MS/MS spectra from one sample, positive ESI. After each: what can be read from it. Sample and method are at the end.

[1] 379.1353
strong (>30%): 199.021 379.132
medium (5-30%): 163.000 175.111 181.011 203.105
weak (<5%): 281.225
The ion is C17H24NaO8+. RT 12.1 min.
Peak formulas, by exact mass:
  163.000 = C6H4NaO4+
  175.111 = C12H15O+
  181.011 = C6H6NaO5+
  199.021 = C6H8NaO6+
  203.105 = C11H16NaO2+
  379.132 = C17H24NaO8+ precursor

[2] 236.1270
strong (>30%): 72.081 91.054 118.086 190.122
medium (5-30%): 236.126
[M+H]+ of C13H17NO3; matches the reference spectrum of CC(C)C(NC(=O)Cc1ccccc1)C(=O)O. Isomers are not excluded. RT 12.3 min.
Peak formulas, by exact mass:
  72.081 = C4H10N+ valine immonium
  91.054 = C7H7+ benzyl/tropylium
  118.086 = C5H12NO2+ (piece *NC(C(=O)O)C(C)C)
  190.122 = C12H16NO+ (loss of CH2O2)
  236.126 = C13H18NO3+ precursor

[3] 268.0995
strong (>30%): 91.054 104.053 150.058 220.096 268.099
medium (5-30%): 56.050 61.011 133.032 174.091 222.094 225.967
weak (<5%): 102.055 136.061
[M+H]+ of C13H17NO3S; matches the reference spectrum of CSCCC(NC(=O)Cc1ccccc1)C(=O)O. Isomers are not excluded. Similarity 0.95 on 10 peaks. RT 12.2 min.
Peak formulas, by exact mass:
  56.050 = C3H6N+
  61.011 = C2H5S+
  91.054 = C7H7+ benzyl/tropylium
  102.055 = C4H8NO2+
  104.053 = C4H10NS+
  133.032 = C5H9O2S+ (piece *C(CCSC)C(=O)O)
  150.058 = C5H12NO2S+ (piece *NC(CCSC)C(=O)O)
  174.091 = C11H12NO+ (loss of C2H6O2S)
  220.096 = C12H14NO3+ (loss of CH4S)
  222.094 = C12H16NOS+ (loss of CH2O2)
  268.099 = C13H18NO3S+ precursor

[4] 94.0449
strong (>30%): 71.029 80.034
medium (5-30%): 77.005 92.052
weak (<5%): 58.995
Not annotated. RT 12.4 min.

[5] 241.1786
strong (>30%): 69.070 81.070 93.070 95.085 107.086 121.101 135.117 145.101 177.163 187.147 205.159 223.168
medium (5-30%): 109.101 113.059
Level 4: C14H24O3 | [M+H]+. RT 12.3 min.
Peak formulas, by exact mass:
  69.070 = C5H9+
  81.070 = C6H9+
  93.070 = C7H9+
  95.085 = C7H11+
  107.086 = C8H11+
  109.101 = C8H13+
  113.059 = C6H9O2+
  121.101 = C9H13+
  135.117 = C10H15+
  145.101 = C11H13+ (loss of C3H12O3)
  177.163 = C13H21+ (loss of CH2O2 + H2O)
  187.147 = C14H19+ (loss of 3 H2O)
  205.159 = C14H21O+ (loss of 2 H2O)
  223.168 = C14H23O2+ (loss of H2O)

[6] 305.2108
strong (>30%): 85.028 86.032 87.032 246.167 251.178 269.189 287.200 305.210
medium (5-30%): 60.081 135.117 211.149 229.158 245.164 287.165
The ion is C19H29O3+. RT 12.3 min.
Peak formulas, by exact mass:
  85.028 = C4H5O2+
  135.117 = C10H15+
  211.149 = C16H19+ (loss of C3H10O3)
  229.158 = C16H21O+ (loss of C3H8O2)
  251.178 = C19H23+ (loss of 3 H2O)
  269.189 = C19H25O+ (loss of 2 H2O)
  287.200 = C19H27O2+ (loss of H2O)
  305.210 = C19H29O3+ precursor

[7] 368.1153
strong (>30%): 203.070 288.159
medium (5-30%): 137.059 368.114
Likely formula C17H21NO6S ([M+H]+, ion C17H22NO6S+). RT 12.2 min.
Peak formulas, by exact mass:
  137.059 = C8H9O2+
  203.070 = C12H11O3+
  288.159 = C17H22NO3+ (loss of SO3)
  368.114 = C17H22NO6S+ precursor
Candidates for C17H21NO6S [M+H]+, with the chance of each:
  COc1cc(C=CC=CC(=O)N2CCCCC2)ccc1OS(=O)(=O)O (in silico) (21%)
  other (79%)

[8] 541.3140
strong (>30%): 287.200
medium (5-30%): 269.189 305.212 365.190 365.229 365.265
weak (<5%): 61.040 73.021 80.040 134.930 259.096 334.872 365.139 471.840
No confident match or formula. RT 12.3 min.

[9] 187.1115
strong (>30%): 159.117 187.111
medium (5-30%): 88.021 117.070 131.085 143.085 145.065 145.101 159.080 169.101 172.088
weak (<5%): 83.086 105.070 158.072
The ion is C13H15O+. RT 12.2 min.
Peak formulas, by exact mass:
  83.086 = C6H11+
  105.070 = C8H9+ (loss of C5H6O)
  117.070 = C9H9+ (loss of C4H6O)
  131.085 = C10H11+ (loss of C3H4O)
  143.085 = C11H11+ (loss of C2H4O)
  145.065 = C10H9O+ (loss of C3H6)
  145.101 = C11H13+ (loss of C2H2O)
  159.080 = C11H11O+ (loss of C2H4)
  159.117 = C12H15+ (loss of CO)
  169.101 = C13H13+ (loss of H2O)
  172.088 = C12H12O+•
  187.111 = C13H15O+ precursor

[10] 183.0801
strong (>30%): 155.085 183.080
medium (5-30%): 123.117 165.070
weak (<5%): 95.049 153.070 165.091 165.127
The ion is C13H11O+. RT 12.1 min.
Peak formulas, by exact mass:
  155.085 = C12H11+ (loss of CO)
  165.070 = C13H9+ (loss of H2O)
  183.080 = C13H11O+ precursor

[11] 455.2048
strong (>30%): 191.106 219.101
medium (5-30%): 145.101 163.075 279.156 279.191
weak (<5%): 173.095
Unknown. RT 12.3 min.

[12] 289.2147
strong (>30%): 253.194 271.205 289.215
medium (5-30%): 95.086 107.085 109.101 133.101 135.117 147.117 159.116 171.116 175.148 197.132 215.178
The ion is C19H29O2+. RT 12.4 min.
Peak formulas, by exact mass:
  95.086 = C7H11+
  107.085 = C8H11+
  109.101 = C8H13+
  133.101 = C10H13+
  135.117 = C10H15+
  147.117 = C11H15+
  159.116 = C12H15+
  171.116 = C13H15+
  175.148 = C13H19+
  215.178 = C16H23+ (loss of C3H6O2)
  253.194 = C19H25+ (loss of 2 H2O)
  271.205 = C19H27O+ (loss of H2O)
  289.215 = C19H29O2+ precursor

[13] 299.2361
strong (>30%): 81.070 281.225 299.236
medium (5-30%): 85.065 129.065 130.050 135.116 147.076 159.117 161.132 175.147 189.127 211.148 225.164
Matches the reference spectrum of pregnenolone. Formula C21H32O2, ion [M+H-H2O]+, structure CC(=O)C1CCC2C3CC=C4CC(O)CCC4(C)C3CCC12C. Stereochemistry is not determined. Compound class: Lipids and lipid-like molecules > Steroids and steroid derivatives. RT 12.4 min.
Peak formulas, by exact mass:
  81.070 = C6H9+
  85.065 = C5H9O+
  135.116 = C10H15+
  159.117 = C12H15+
  161.132 = C12H17+
  175.147 = C13H19+
  189.127 = C13H17O+
  211.148 = C16H19+ (loss of C5H12O)
  225.164 = C17H21+ (loss of C4H10O)
  281.225 = C21H29+ (loss of H2O)
  299.236 = C21H31O+ precursor

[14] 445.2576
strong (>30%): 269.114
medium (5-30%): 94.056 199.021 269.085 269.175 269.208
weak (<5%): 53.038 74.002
No annotation. RT 12.2 min.

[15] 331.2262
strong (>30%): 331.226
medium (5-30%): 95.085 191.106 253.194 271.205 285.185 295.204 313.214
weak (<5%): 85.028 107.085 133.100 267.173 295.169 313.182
The ion is C21H31O3+. RT 12.4 min.
Peak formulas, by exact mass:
  85.028 = C4H5O2+
  95.085 = C7H11+
  107.085 = C8H11+
  133.100 = C10H13+
  191.106 = C12H15O2+
  253.194 = C19H25+ (loss of C2H6O3)
  271.205 = C19H27O+ (loss of C2H4O2)
  285.185 = C19H25O2+ (loss of C2H6O)
  295.204 = C21H27O+ (loss of 2 H2O)
  331.226 = C21H31O3+ precursor
Candidates, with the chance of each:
  16,17-Epoxypregnenolone, CC(=O)C12OC1CC1C3CC=C4CC(O)CCC4(C)C3CCC12C as [M+H]+ (16%)
  Dehydroepiandrosterone acetate, CC(=O)OC1CCC2(C)C(=CCC3C4CCC(=O)C4(C)CCC32)C1 as [M+H]+ (10%)
  Alfadolone, CC12CC(=O)C3C(CCC4CC(O)CCC43C)C1CCC2C(=O)CO as [M+H-H2O]+ (8%)
  CC(=O)C1(O)CCC2C3=CCC4CC(=O)CCC4(C)C3CCC21C as [M+H]+ (6%)
  CC(=O)C12CCC3C4CC(=C5CC(O)CCC5(C)C4CCC31C)O2 as [M+H]+ (5%)
  other (55%)

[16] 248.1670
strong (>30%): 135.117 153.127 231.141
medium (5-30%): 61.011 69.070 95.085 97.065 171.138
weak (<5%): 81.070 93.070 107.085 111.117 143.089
The ion is C12H26NO2S+. RT 12.2 min.
Peak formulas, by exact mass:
  61.011 = C2H5S+
  69.070 = C5H9+
  81.070 = C6H9+
  95.085 = C7H11+
  97.065 = C6H9O+
  111.117 = C8H15+
  135.117 = C10H15+
  143.089 = C8H15S+
  153.127 = C10H17O+ (loss of C2H9NOS)
  171.138 = C10H19O2+ (loss of C2H7NS)
  231.141 = C12H23O2S+ (loss of NH3)

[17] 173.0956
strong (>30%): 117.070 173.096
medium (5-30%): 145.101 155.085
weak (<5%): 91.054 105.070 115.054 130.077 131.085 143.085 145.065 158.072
Level 3: related to the [M+H]+ ion of 4-Phenyl-3-buten-2-one, CC(=O)C=Cc1ccccc1, with +C2H2 (+26.0157 Da). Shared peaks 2, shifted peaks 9. Formula C12H12O, [M+H]+. Probably C2H2 more (two carbons and a double bond); the site is not known. The link is tentative. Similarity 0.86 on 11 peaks. RT 12.3 min.
Peak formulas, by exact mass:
  91.054 = C7H7+ (loss of C5H6O)
  105.070 = C8H9+ (loss of C4H4O)
  115.054 = C9H7+ (loss of C3H6O)
  117.070 = C9H9+ (loss of C3H4O)
  131.085 = C10H11+ (loss of C2H2O)
  143.085 = C11H11+ (loss of CH2O)
  145.065 = C10H9O+ (loss of C2H4)
  145.101 = C11H13+ (loss of CO)
  155.085 = C12H11+ (loss of H2O)
  173.096 = C12H13O+ precursor

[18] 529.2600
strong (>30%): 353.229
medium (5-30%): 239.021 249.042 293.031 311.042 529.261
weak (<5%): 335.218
No confident match or formula. RT 12.3 min.

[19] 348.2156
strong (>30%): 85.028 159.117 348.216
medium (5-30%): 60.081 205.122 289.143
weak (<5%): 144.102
The ion is C20H30NO4+. Likely class: Fatty Acyls. RT 12.4 min.
Peak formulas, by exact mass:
  60.081 = C3H10N+
  85.028 = C4H5O2+
  159.117 = C12H15+
  205.122 = C13H17O2+
  289.143 = C17H21O4+ (loss of C3H9N)
  348.216 = C20H30NO4+ precursor

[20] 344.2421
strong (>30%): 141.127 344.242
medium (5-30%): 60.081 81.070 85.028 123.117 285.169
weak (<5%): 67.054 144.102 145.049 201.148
The ion is C18H34NO5+. RT 12.2 min.
Peak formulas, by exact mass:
  60.081 = C3H10N+
  67.054 = C5H7+
  81.070 = C6H9+
  85.028 = C4H5O2+
  123.117 = C9H15+
  141.127 = C9H17O+
  144.102 = C7H14NO2+
  145.049 = C6H9O4+
  285.169 = C15H25O5+ (loss of C3H9N)
  344.242 = C18H34NO5+ precursor

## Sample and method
Source: Homo sapiens
Material: urine
Treatment: smokers
Method: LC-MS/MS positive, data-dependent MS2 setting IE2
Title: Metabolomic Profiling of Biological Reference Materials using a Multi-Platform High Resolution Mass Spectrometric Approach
